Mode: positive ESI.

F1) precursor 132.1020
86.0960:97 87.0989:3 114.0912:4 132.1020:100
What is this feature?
C6H14NO2+; most likely C6H13NO2 as [M+H]+. No structure assigned. Eluted at 20 s.
Fragment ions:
- m/z 86.0960 C5H12N+ (loss of CH2O2)
- m/z 132.1020 precursor
Structure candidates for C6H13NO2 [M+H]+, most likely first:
- Leucine, CC(C)CC(N)C(=O)O: 30%
- Isoleucine, CCC(C)C(N)C(=O)O: 5%
- other: 65%

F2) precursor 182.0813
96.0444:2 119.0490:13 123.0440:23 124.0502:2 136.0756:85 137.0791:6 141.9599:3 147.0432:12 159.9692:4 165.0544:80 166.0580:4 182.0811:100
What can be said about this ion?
[M+H]+, C9H11NO3, NC(Cc1ccc(O)cc1)C(=O)O, Tyrosine [level 2]. Eluted at 23 s.
Fragment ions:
- m/z 119.0490 C8H7O+ (loss of CH5NO2)
- m/z 123.0440 C7H7O2+ (loss of C2H5NO)
- m/z 136.0756 C8H10NO+ (loss of CH2O2)
- m/z 147.0432 C9H7O2+ (loss of H2O + NH3)
- m/z 165.0544 C9H9O3+ (loss of NH3)
- m/z 182.0811 precursor

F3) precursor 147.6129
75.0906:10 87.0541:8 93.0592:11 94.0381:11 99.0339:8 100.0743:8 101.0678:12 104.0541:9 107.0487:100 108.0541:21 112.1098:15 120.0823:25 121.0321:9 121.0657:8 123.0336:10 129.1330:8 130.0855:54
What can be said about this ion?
No confident match or formula. Eluted at 41 s.

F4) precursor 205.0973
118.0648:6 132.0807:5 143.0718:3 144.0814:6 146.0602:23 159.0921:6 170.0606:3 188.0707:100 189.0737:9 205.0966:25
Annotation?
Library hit: Tryptophan; C11H12N2O2; [M+H]+; NC(Cc1c[nH]c2ccccc12)C(=O)O. The isomer O=C(O)CNCc1c[nH]c2ccccc12 fits about as well. (Indoles and derivatives). Eluted at 104 s.
Fragment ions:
- m/z 118.0648 C8H8N+ (loss of C3H5NO2)
- m/z 132.0807 C9H10N+ (loss of C2H3NO2)
- m/z 144.0814 C10H10N+ (loss of CH3NO2)
- m/z 146.0602 C9H8NO+ (loss of C2H5NO)
- m/z 159.0921 C10H11N2+ (loss of CH2O2)
- m/z 170.0606 C11H8NO+ (loss of H2O + NH3)
- m/z 188.0707 C11H10NO2+ (loss of NH3)
- m/z 205.0966 precursor

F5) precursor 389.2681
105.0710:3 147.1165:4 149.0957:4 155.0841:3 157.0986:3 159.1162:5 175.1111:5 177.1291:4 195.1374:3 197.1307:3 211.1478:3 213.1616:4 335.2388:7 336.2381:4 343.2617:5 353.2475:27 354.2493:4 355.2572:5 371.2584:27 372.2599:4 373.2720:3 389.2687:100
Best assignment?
The ion is C24H37O4+. Likely class: Steroids and steroid derivatives. Eluted at 330 s.
Fragment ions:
- m/z 147.1165 C11H15+
- m/z 149.0957 C10H13O+
- m/z 159.1162 C12H15+
- m/z 175.1111 C12H15O+
- m/z 195.1374 C12H19O2+
- m/z 211.1478 C16H19+
- m/z 335.2388 C24H31O+ (loss of 3 H2O)
- m/z 343.2617 C23H35O2+ (loss of CH2O2)
- m/z 353.2475 C24H33O2+ (loss of 2 H2O)
- m/z 371.2584 C24H35O3+ (loss of H2O)
- m/z 389.2687 precursor

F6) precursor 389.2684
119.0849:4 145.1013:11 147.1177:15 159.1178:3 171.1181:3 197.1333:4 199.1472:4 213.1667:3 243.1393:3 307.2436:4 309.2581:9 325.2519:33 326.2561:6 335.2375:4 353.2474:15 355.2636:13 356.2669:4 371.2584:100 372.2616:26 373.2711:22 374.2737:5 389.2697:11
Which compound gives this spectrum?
The ion is C24H37O4+. Eluted at 378 s.
Fragment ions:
- m/z 145.1013 C11H13+
- m/z 147.1177 C11H15+
- m/z 197.1333 C15H17+
- m/z 307.2436 C23H31+ (loss of CH6O4)
- m/z 309.2581 C23H33+ (loss of CH4O4)
- m/z 325.2519 C23H33O+ (loss of CH2O2 + H2O)
- m/z 353.2474 C24H33O2+ (loss of 2 H2O)
- m/z 371.2584 C24H35O3+ (loss of H2O)
- m/z 389.2697 precursor

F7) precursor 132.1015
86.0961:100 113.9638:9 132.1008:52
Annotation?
C6H14NO2+; most likely C6H13NO2 as [M+H]+. No structure assigned. Likely class: Carboxylic acids and derivatives. Eluted at 395 s.
Fragment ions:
- m/z 86.0961 C5H12N+ (loss of CH2O2)
- m/z 132.1008 precursor
Structure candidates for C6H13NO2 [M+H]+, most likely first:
- Leucine, CC(C)CC(N)C(=O)O: 23%
- Isoleucine, CCC(C)C(N)C(=O)O: 10%
- other: 67%

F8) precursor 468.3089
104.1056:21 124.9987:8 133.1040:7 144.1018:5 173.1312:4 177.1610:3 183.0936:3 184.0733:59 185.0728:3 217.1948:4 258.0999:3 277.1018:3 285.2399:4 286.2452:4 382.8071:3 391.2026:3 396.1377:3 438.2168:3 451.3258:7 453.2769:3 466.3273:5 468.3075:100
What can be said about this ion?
Lipid: LPC 14:0 (C22H46NO7P, [M+H]+). Branching and the place of the chain on the backbone are not determined. Eluted at 398 s.
Fragment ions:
- m/z 144.1018 C7H14NO2+
- m/z 184.0733 C5H15NO4P+
- m/z 217.1948 C16H25+
- m/z 468.3075 precursor

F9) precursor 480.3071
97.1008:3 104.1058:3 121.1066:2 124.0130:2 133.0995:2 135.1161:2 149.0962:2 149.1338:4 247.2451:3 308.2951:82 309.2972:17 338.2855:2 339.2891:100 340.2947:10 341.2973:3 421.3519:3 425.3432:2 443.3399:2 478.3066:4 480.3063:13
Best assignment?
LPE 18:1, C23H46NO7P, [M+H]+; lysophosphatidylethanolamine by its class-specific fragments. The chain is known only by its carbons and double bonds. Eluted at 452 s.
Fragment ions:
- m/z 308.2951 C20H38NO+
- m/z 339.2891 C21H39O3+
- m/z 480.3063 precursor

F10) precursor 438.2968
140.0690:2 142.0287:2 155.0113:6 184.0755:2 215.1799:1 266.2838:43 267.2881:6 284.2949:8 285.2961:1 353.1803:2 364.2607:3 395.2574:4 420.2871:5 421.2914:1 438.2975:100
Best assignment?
Tentative: LPE O-16:1 (C21H44NO6P, [M+H]+). (ether lysophosphatidylethanolamine). Eluted at 464 s.
Fragment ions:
- m/z 155.0113 C3H8O5P+
- m/z 266.2838 C18H36N+
- m/z 284.2949 C18H38NO+
- m/z 364.2607 C18H39NO4P+ (loss of C3H6O2)
- m/z 420.2871 C21H43NO5P+ (loss of H2O)
- m/z 438.2975 precursor

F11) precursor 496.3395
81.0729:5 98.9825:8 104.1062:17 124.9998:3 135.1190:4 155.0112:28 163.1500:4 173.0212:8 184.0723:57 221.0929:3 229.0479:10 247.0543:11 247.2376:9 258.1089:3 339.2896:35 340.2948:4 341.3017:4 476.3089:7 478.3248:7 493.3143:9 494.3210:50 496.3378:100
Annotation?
Lipid: LPC 16:0 (C24H50NO7P, [M+H]+). Eluted at 466 s.
Fragment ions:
- m/z 104.1062 C5H14NO+
- m/z 124.9998 C2H6O4P+
- m/z 155.0112 C3H8O5P+
- m/z 173.0212 C3H10O6P+
- m/z 184.0723 C5H15NO4P+
- m/z 221.0929 C9H18O4P+
- m/z 229.0479 C6H14O7P+
- m/z 258.1089 C8H21NO6P+
- m/z 339.2896 C21H39O3+
- m/z 496.3378 precursor

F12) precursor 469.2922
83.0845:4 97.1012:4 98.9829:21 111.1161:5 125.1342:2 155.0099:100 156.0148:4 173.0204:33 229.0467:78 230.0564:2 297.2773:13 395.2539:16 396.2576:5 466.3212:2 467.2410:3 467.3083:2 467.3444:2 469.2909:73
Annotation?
[M+H]+ of LPG O-16:1, C22H45O8P. Eluted at 489 s.
Fragment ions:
- m/z 83.0845 C6H11+
- m/z 97.1012 C7H13+
- m/z 111.1161 C8H15+
- m/z 155.0099 C3H8O5P+
- m/z 173.0204 C3H10O6P+
- m/z 229.0467 C6H14O7P+
- m/z 297.2773 C19H37O2+
- m/z 395.2539 C19H40O6P+ (loss of C3H6O2)
- m/z 469.2909 precursor

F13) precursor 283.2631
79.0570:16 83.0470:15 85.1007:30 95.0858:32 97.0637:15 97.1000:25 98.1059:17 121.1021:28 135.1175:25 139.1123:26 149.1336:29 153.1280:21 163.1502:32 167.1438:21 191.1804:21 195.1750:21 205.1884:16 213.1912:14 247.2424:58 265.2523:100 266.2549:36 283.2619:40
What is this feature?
The ion is C18H35O2+. Eluted at 504 s.
Fragment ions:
- m/z 85.1007 C6H13+
- m/z 95.0858 C7H11+
- m/z 121.1021 C9H13+
- m/z 135.1175 C10H15+
- m/z 139.1123 C9H15O+
- m/z 153.1280 C10H17O+
- m/z 167.1438 C11H19O+
- m/z 195.1750 C13H23O+ (loss of C5H12O)
- m/z 247.2424 C18H31+ (loss of 2 H2O)
- m/z 265.2523 C18H33O+ (loss of H2O)
- m/z 283.2619 precursor

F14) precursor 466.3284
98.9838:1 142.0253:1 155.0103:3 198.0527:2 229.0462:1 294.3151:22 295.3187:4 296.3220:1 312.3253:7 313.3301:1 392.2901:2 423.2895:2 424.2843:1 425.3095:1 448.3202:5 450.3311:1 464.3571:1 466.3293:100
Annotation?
C23H49NO6P+; most likely C23H48NO6P as [M+H]+. No structure assigned. Eluted at 515 s.
Fragment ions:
- m/z 155.0103 C3H8O5P+
- m/z 198.0527 C5H13NO5P+
- m/z 294.3151 C20H40N+
- m/z 312.3253 C20H42NO+
- m/z 392.2901 C20H43NO4P+ (loss of C3H6O2)
- m/z 423.2895 C21H44O6P+ (loss of C2H5N)
- m/z 448.3202 C23H47NO5P+ (loss of H2O)
- m/z 466.3293 precursor
Structure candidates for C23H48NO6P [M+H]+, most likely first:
- CCCCCCCCC=CCCCCCCCCNCCOP(=O)(O)OCC(O)CO (in silico): 9%
- other: 91%

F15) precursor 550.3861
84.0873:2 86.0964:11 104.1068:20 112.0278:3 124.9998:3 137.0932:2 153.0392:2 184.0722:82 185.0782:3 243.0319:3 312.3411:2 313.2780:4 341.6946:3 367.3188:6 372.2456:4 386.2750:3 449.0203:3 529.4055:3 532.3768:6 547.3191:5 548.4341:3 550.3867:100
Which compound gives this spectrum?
Level 3: LPC 20:1 | C28H56NO7P | [M+H]+. The chain is known only by its carbons and double bonds. Eluted at 518 s.
Fragment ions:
- m/z 86.0964 C5H12N+
- m/z 104.1068 C5H14NO+
- m/z 184.0722 C5H15NO4P+
- m/z 367.3188 C23H43O3+
- m/z 532.3768 C28H55NO6P+ (loss of H2O)
- m/z 550.3867 precursor

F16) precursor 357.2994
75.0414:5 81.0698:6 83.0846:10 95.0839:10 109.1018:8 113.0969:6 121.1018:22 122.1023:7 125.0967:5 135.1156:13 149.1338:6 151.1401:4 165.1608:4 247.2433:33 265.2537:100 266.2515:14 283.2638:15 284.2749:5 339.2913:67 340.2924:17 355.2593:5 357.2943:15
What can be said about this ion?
Tentative: MG 18:1 (C21H40O4, [M+H]+). Double-bond position and branching are not determined. Eluted at 579 s.
Fragment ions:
- m/z 81.0698 C6H9+
- m/z 83.0846 C6H11+
- m/z 109.1018 C8H13+
- m/z 121.1018 C9H13+
- m/z 125.0967 C8H13O+
- m/z 247.2433 C18H31+
- m/z 265.2537 C18H33O+ (loss of C3H8O3)
- m/z 283.2638 C18H35O2+ (loss of C3H6O2)
- m/z 339.2913 C21H39O3+ (loss of H2O)

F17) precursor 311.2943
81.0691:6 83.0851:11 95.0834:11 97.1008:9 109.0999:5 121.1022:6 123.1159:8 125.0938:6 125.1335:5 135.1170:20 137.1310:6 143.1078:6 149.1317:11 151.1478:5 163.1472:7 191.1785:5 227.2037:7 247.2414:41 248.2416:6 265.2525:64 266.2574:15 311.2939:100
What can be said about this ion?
C20H39O2+; most likely C20H38O2 as [M+H]+. No structure assigned. Eluted at 621 s.
Fragment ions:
- m/z 81.0691 C6H9+
- m/z 83.0851 C6H11+
- m/z 97.1008 C7H13+
- m/z 123.1159 C9H15+
- m/z 135.1170 C10H15+
- m/z 149.1317 C11H17+
- m/z 151.1478 C11H19+
- m/z 163.1472 C12H19+
- m/z 247.2414 C18H31+ (loss of C2H8O2)
- m/z 265.2525 C18H33O+ (loss of C2H6O)
- m/z 311.2939 precursor

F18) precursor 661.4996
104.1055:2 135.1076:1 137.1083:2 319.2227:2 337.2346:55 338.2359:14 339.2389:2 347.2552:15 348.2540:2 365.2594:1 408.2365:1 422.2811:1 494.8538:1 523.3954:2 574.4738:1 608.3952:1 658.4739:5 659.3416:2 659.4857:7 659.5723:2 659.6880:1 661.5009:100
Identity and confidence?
No confident match or formula. Eluted at 646 s.

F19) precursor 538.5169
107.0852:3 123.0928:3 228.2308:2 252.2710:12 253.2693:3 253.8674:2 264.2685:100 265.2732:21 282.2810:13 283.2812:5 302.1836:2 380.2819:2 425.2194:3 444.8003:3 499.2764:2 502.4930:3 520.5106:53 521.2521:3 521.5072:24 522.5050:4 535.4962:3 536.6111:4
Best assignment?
Lipid: Cer 18:1;O2/16:0 (C34H67NO3, [M+H]+). Double-bond positions are not determined. Eluted at 826 s.
Fragment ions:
- m/z 264.2685 C18H34N+
- m/z 520.5106 C34H66NO2+ (loss of H2O)

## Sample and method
Organism or sample type: Mus musculus
Acquired on: maXis
Material: feces
Strain: FVB
Method: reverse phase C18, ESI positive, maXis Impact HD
Extract: ethanol-water (9:1)
Treatment: normal chow diet
Time: 2-3 months
Antibiotics: none
Data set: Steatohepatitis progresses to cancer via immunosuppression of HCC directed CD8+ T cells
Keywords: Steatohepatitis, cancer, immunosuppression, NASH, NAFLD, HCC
